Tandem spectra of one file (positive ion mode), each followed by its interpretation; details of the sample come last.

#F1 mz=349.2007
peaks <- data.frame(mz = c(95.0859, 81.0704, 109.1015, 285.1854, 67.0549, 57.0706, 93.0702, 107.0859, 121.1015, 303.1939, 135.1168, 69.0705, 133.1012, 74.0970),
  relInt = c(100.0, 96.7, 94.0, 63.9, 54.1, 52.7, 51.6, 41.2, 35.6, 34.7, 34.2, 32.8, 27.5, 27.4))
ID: C20H29O5+; most likely C20H28O5 as [M+H]+. No structure assigned. It comes off at 473 s.

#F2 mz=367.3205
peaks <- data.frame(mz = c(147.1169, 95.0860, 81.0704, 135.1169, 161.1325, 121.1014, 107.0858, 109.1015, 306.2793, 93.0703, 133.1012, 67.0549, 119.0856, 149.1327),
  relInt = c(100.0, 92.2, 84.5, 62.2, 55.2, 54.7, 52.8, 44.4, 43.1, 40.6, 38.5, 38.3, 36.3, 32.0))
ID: Tentative composition C23H43O3+. It comes off at 473 s.

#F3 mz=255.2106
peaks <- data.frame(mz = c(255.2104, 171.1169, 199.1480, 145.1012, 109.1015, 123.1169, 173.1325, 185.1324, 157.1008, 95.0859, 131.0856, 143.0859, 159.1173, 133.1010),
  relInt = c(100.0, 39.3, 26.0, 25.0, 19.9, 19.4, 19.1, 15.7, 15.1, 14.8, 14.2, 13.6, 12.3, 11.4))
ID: The ion is C19H27+. It comes off at 478 s.

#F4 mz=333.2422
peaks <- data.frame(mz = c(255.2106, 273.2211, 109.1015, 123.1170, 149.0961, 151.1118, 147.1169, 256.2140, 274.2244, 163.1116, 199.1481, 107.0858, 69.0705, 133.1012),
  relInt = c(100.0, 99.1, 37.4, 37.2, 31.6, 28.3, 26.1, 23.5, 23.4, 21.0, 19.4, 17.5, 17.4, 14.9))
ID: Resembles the [M+H]+ spectrum of 1-Naphthalenepentanoic acid, decahydro-5-(methoxycarbonyl)-beta,5,8a-trimethyl-2-methylene- (C=C1CCC2C(C)(C(=O)OC)CCCC2(C)C1CCC(C)CC(=O)O, m/z 351.2530); the precursor differs by -H2O. Ion formula C21H33O3+. The formula is firmer than the structure. It comes off at 478 s.

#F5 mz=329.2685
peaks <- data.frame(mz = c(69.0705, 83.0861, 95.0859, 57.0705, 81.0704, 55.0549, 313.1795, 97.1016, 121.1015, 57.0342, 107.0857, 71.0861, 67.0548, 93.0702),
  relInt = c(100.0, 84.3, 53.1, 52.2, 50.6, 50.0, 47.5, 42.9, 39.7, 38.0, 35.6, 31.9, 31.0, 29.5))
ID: Lipid MG 16:1 (C19H36O4, [M+H]+); chains and positions are not fixed. It comes off at 479 s.

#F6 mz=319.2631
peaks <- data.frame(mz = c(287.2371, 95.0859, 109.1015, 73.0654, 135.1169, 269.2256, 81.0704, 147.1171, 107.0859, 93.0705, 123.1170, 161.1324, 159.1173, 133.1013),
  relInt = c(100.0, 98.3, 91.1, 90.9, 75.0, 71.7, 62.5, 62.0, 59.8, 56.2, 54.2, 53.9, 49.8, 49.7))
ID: The ion is C21H35O2+. It comes off at 483 s.
Possible structures for C21H34O2 [M+H]+ (probability): COC(C)(C)C1=CC=C(C)CCC2OC2(C)CCC=C(C)CC1: 6%; COC(C)(C)C=CC=C(C)C12CCC(C)C1C(=O)CC(C)C2C: 4%; something else: 90%

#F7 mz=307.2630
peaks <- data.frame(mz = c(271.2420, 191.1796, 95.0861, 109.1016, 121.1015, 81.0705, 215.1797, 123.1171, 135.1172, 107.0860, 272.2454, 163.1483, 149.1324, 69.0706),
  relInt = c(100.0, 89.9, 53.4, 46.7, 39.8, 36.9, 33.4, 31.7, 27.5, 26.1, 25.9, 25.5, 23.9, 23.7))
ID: The ion is C20H35O2+. It comes off at 486 s.

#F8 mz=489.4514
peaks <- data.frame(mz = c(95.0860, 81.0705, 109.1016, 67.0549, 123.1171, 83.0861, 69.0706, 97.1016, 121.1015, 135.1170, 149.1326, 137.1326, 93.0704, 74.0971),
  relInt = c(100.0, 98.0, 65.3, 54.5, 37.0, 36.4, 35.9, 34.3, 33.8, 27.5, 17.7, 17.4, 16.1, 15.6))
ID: C29H61O5+; most likely C29H60O5 as [M+H]+. No structure assigned. It comes off at 486 s.

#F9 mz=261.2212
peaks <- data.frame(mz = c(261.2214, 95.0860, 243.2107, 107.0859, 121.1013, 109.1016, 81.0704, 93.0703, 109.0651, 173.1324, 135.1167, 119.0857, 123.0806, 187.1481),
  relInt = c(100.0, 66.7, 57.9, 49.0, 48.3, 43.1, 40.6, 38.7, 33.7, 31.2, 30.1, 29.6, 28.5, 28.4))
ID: The ion is C18H29O+. Class: Fatty Acyls. It comes off at 493 s.

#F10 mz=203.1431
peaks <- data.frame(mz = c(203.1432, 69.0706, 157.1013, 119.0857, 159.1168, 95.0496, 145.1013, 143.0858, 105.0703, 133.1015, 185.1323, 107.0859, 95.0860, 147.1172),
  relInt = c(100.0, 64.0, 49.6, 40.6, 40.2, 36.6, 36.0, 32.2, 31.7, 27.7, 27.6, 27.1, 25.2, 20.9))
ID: The ion is C14H19O+. It comes off at 494 s.

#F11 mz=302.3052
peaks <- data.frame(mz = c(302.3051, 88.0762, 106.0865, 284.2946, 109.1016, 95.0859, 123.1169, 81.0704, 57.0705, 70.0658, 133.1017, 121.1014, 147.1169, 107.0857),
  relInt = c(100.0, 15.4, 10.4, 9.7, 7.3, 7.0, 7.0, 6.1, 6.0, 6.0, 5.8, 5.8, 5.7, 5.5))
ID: The ion is C18H40NO2+. It comes off at 495 s.

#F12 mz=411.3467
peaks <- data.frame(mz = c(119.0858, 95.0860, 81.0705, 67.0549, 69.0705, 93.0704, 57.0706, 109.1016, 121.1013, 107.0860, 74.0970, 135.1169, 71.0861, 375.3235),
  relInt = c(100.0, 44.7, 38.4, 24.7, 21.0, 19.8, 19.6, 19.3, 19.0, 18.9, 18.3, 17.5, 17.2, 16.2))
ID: The ion is C25H47O4+. It comes off at 499 s.

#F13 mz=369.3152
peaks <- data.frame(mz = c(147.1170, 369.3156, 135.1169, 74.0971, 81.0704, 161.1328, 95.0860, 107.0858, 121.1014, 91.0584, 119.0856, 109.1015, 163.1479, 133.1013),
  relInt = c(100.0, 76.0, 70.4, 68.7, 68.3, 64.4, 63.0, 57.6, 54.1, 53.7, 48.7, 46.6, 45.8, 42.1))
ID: The ion is C26H41O+. It comes off at 503 s.

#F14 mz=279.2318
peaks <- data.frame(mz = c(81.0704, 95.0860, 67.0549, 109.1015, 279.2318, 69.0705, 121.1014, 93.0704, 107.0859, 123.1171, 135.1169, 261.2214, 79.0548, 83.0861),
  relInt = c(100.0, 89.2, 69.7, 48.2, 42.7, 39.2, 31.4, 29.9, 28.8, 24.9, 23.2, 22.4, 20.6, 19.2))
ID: The ion is C18H31O2+. It comes off at 503 s.

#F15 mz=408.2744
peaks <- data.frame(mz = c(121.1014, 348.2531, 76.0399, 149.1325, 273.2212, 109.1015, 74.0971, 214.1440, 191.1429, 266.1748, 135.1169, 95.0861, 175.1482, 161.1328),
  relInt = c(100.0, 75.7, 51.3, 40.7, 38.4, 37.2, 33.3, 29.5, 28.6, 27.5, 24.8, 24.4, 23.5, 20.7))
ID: C23H38NO5+; most likely C23H37NO5 as [M+H]+. No structure assigned. It comes off at 506 s.

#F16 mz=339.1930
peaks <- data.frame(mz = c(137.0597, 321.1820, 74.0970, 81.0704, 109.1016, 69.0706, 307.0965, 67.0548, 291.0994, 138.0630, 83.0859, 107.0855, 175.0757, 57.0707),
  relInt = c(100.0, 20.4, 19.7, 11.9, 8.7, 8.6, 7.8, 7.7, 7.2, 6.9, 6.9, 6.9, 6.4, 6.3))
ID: C20H28NaO3+; most likely C20H28O3 as [M+Na]+. No structure assigned. It comes off at 511 s.
Possible structures for C20H28O3 [M+Na]+ (probability): CC(C)c1ccc2c(c1)C(O)CC1C(C)(C(=O)O)CCCC21C: 7%; Pisiferic acid, CC(C)c1cc2c(cc1O)C1(C(=O)O)CCCC(C)(C)C1CC2: 4%; something else: 89%

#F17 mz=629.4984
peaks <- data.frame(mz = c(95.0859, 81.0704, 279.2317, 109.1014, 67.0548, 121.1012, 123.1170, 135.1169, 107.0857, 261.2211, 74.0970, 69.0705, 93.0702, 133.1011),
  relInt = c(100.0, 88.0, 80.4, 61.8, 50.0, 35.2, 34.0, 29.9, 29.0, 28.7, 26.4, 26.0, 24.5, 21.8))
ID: The ion is C36H69O8+. It comes off at 512 s.

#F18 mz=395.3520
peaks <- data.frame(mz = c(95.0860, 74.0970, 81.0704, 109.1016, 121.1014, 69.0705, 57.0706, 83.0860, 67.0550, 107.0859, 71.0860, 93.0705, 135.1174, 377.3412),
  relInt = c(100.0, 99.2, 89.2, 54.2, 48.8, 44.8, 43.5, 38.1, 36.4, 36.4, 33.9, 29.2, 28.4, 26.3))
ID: The ion is C25H47O3+. It comes off at 522 s.

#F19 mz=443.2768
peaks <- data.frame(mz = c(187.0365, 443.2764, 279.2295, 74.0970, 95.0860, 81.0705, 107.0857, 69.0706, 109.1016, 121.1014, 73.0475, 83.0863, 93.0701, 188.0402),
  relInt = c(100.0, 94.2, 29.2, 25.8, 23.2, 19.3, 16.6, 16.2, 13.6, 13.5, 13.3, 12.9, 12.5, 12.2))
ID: C25H40NaO5+; most likely C25H40O5 as [M+Na]+. No structure assigned. It comes off at 522 s.

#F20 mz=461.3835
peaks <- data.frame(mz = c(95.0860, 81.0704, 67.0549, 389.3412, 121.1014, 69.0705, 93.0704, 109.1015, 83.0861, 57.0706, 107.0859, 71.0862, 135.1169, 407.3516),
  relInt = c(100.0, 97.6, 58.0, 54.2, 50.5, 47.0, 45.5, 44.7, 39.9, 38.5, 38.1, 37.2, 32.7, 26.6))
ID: C26H53O6+; most likely C26H52O6 as [M+H]+. No structure assigned. It comes off at 525 s.
Possible structures for C26H52O6 [M+H]+ (probability): CCCCCCCCCC(O)C(O)CCC(O)C(O)CCCCCCCCCCC(=O)O (in silico): 9%; 2,16,17,21-tetrahydroxyhexacosanoic acid, CCCCCC(O)CCCC(O)C(O)CCCCCCCCCCCCCC(O)C(=O)O: 5%; something else: 86%

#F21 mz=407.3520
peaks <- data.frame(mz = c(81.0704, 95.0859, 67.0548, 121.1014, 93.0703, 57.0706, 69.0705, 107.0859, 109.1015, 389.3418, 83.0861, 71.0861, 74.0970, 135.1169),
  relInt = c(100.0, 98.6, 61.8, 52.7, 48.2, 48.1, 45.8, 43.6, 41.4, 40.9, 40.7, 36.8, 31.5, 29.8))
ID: The ion is C26H47O3+. Co-elutes with F20, which gives this ion as a fragment: possibly formed in the source. It comes off at 525 s.

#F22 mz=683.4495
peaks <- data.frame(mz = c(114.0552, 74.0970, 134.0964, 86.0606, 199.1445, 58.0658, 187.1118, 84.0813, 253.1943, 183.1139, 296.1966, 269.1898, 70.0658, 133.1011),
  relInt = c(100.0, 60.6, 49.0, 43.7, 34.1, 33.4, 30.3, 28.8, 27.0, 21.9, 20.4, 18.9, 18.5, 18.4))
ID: C37H59N6O6+; most likely C37H58N6O6 as [M+H]+. No structure assigned. It comes off at 530 s.

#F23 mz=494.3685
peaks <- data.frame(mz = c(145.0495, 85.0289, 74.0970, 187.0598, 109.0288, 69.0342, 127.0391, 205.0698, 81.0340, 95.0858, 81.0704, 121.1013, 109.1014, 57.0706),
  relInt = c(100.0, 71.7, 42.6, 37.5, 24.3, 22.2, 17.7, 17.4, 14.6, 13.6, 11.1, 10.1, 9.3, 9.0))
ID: The ion is C25H52NO8+. It comes off at 532 s.

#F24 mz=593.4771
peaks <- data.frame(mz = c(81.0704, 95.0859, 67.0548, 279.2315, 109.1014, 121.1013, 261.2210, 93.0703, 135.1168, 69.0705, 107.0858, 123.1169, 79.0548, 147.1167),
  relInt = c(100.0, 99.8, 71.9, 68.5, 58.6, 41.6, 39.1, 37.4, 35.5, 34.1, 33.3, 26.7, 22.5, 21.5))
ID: The ion is C36H65O6+. It comes off at 533 s.

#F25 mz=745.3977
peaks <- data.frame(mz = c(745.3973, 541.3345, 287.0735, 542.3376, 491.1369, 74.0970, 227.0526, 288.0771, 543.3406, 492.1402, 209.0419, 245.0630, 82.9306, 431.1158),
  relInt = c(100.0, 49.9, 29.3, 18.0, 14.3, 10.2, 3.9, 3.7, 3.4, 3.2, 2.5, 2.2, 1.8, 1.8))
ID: C35H62NaO15+; most likely C35H62O15 as [M+Na]+. No structure assigned. It comes off at 534 s.

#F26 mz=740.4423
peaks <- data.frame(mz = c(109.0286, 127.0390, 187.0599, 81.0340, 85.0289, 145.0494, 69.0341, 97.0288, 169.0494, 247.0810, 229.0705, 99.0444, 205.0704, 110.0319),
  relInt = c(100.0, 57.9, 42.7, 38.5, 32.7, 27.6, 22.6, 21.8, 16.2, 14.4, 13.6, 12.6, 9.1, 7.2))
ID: C35H66NO15+; most likely C35H62O15 as [M+NH4]+. No structure assigned. It comes off at 534 s.

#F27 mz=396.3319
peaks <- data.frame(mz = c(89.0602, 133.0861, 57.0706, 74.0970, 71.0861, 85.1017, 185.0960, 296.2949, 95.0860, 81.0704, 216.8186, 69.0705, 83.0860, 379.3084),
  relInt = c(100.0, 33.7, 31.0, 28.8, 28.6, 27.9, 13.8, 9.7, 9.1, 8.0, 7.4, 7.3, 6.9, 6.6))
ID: The ion is C20H46NO6+. Class: Organooxygen compounds. It comes off at 537 s.

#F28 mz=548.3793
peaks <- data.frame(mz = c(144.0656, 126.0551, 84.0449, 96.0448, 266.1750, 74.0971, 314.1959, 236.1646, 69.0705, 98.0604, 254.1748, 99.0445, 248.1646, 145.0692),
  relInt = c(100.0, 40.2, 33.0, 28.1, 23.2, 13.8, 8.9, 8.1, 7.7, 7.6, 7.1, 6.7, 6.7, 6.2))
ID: C28H54NO9+; most likely C28H53NO9 as [M+H]+. No structure assigned. It comes off at 539 s.

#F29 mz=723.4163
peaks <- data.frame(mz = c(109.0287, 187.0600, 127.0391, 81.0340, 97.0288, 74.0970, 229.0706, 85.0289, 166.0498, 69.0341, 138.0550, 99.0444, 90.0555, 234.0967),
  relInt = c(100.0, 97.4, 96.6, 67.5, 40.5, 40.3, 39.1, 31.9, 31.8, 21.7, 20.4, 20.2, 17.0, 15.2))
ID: The ion is C35H63O15+. Another ion of the same compound would help confirm this. It comes off at 540 s.

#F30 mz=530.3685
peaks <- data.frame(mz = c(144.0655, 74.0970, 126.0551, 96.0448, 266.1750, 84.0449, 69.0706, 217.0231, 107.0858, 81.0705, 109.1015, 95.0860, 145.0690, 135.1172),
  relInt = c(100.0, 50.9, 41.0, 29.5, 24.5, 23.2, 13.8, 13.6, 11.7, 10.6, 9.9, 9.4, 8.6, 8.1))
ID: The ion is C28H52NO8+. It comes off at 541 s.

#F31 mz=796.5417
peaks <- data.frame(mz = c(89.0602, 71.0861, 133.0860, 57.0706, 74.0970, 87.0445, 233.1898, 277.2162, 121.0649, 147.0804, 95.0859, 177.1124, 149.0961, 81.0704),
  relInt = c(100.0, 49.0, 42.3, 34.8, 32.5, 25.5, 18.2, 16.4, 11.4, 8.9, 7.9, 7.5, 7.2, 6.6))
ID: The ion is C40H78NO14+. Class: Benzene and substituted derivatives. It comes off at 545 s.

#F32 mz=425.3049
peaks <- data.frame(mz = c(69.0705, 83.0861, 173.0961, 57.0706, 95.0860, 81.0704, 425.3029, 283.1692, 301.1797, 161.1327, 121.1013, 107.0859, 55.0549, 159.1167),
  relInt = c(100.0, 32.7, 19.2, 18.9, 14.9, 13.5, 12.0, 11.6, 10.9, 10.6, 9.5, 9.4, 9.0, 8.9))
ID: The ion is C28H41O3+. It comes off at 545 s.

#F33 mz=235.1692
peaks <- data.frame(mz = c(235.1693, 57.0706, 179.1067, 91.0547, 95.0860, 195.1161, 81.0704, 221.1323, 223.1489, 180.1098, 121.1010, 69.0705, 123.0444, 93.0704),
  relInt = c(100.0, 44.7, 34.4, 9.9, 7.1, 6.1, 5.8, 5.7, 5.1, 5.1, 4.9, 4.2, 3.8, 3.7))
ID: C15H23O2+; most likely C15H22O2 as [M+H]+. No structure assigned. It comes off at 546 s.
Possible structures for C15H22O2 [M+H]+ (probability): 3,5-Di-tert-butylsalicylaldehyde, CC(C)(C)c1cc(C=O)c(O)c(C(C)(C)C)c1: 28%; 3,5-Ditert-butyl-4-hydroxybenzaldehyde, CC(C)(C)c1cc(C=O)cc(C(C)(C)C)c1O: 17%; something else: 55%

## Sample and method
Source given for the study: environmental samples
MS platform: Q Exactive HF
Preparation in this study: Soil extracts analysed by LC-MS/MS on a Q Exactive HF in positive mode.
Run details: setting: forest; material: forest soil; method: positive mode LC-MS/MS, Q Exactive HF
Dataset: Tuebingen Forest Soil Meta-Metabolome
